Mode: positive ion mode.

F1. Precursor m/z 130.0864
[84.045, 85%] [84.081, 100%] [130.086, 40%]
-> Ion C6H12NO2+, likely [M+H]+ of C6H11NO2; structure open. Class: Carboxylic acids and derivatives. Eluted at 550 s. Collision energy 30.
Candidates for C6H11NO2 [M+H]+, with the chance of each: Pipecolic acid, O=C(O)C1CCCCN1: 0.24 | not listed: 0.76
Peak assignments: m/z 130.086 C6H12NO2+ precursor | m/z 84.081 C5H10N+ | m/z 84.045 C4H6NO+

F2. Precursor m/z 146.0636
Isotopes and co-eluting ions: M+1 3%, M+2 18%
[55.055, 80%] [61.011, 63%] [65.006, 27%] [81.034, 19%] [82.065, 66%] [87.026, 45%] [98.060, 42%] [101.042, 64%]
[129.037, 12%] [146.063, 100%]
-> Composition C6H12NOS+; not identified further. Class: Sulfoxides. Eluted at 551 s. Collision energy 30.
Peak assignments: m/z 146.063 C6H12NOS+ precursor | m/z 129.037 C6H9OS+ | m/z 101.042 C5H9S+ | m/z 98.060 C5H8NO+ | m/z 87.026 C4H7S+ | m/z 82.065 C5H8N+ | m/z 81.034 C5H5O+ | m/z 65.006 CH5OS+ | m/z 61.011 C2H5S+ | m/z 55.055 C4H7+

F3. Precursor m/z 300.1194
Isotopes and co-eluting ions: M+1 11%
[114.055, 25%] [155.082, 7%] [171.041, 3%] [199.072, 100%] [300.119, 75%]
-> Ion C12H18N3O6+, likely [M+H]+ of C12H17N3O6; structure open. Class: Carboxylic acids and derivatives. Eluted at 551 s. Collision energy 30.
Peak assignments: m/z 300.119 C12H18N3O6+ precursor | m/z 199.072 C8H11N2O4+ | m/z 155.082 C7H11N2O2+ | m/z 114.055 C5H8NO2+

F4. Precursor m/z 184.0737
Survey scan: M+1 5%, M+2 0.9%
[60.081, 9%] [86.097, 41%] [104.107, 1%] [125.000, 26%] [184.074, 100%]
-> Composition C5H15NO4P+; not identified further. Eluted at 551 s. Collision energy 30.
Peak assignments: m/z 184.074 C5H15NO4P+ precursor | m/z 125.000 C2H6O4P+ | m/z 86.097 C5H12N+ | m/z 60.081 C3H10N+

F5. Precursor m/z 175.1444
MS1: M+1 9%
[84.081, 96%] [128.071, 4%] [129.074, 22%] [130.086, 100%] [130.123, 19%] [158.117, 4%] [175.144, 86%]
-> Ion C8H19N2O2+, likely [M+H]+ of C8H18N2O2; structure open. Class: Carboxylic acids and derivatives. Eluted at 551 s. Collision energy 30.
Candidates for C8H18N2O2 [M+H]+, with the chance of each: N6,N6-Dimethyllysine, CN(C)CCCCC(N)C(=O)O: 0.24 | 2-amino-6-(ethylamino)hexanoic acid, CCNCCCCC(N)C(=O)O: 0.03 | not listed: 0.73
Peak assignments: m/z 175.144 C8H19N2O2+ precursor | m/z 130.123 C7H16NO+ | m/z 130.086 C6H12NO2+ | m/z 84.081 C5H10N+

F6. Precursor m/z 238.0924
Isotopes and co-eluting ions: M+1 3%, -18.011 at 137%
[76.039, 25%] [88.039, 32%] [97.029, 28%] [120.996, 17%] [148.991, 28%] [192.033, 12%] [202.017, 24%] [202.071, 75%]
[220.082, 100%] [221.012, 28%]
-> Ion C8H16NO7+, likely [M+H]+ of C8H15NO7; structure open. Class: Carboxylic acids and derivatives. Eluted at 551 s. Collision energy 30.
Peak assignments: m/z 220.082 C8H14NO6+ | m/z 202.071 C8H12NO5+ | m/z 97.029 C5H5O2+ | m/z 88.039 C3H6NO2+ | m/z 76.039 C2H6NO2+

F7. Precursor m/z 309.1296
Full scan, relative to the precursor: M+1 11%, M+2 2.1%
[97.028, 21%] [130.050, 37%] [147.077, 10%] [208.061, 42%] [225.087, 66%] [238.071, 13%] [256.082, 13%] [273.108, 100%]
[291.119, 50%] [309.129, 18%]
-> Ion C11H21N2O8+, likely [M+H]+ of C11H20N2O8; structure open. Class: Carboxylic acids and derivatives. Eluted at 551 s. Collision energy 30.
Candidates for C11H20N2O8 [M+H]+, with the chance of each: NC(=O)CCC(NCC(=O)C(O)C(O)C(O)CO)C(=O)O: 0.45 | NC(=O)CCC(NC(C=O)C(O)C(O)C(O)CO)C(=O)O (in silico): 0.03 | not listed: 0.52
Peak assignments: m/z 309.129 C11H21N2O8+ precursor | m/z 291.119 C11H19N2O7+ | m/z 273.108 C11H17N2O6+ | m/z 256.082 C11H14NO6+ | m/z 238.071 C11H12NO5+ | m/z 225.087 C10H13N2O4+ | m/z 208.061 C10H10NO4+ | m/z 147.077 C5H11N2O3+ | m/z 130.050 C5H8NO3+ | m/z 97.028 C5H5O2+

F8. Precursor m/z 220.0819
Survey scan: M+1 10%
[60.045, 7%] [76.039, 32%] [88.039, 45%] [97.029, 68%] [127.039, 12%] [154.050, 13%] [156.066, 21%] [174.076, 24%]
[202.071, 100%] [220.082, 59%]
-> Composition C8H14NO6+; not identified further. Class: Carboxylic acids and derivatives. Eluted at 553 s. Collision energy 30.
Peak assignments: m/z 220.082 C8H14NO6+ precursor | m/z 202.071 C8H12NO5+ | m/z 174.076 C7H12NO4+ | m/z 156.066 C7H10NO3+ | m/z 154.050 C7H8NO3+ | m/z 127.039 C6H7O3+ | m/z 97.029 C5H5O2+ | m/z 88.039 C3H6NO2+ | m/z 76.039 C2H6NO2+ | m/z 60.045 C2H6NO+

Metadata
Species: Arabidopsis thaliana
Mass spectrometer: Thermo Q Exactive HF hybrid Orbitrap
Material: plant tissue
Method: HILIC amide, positive mode
Study: Arabidopsis Nit1 knockout metabolomics
Repository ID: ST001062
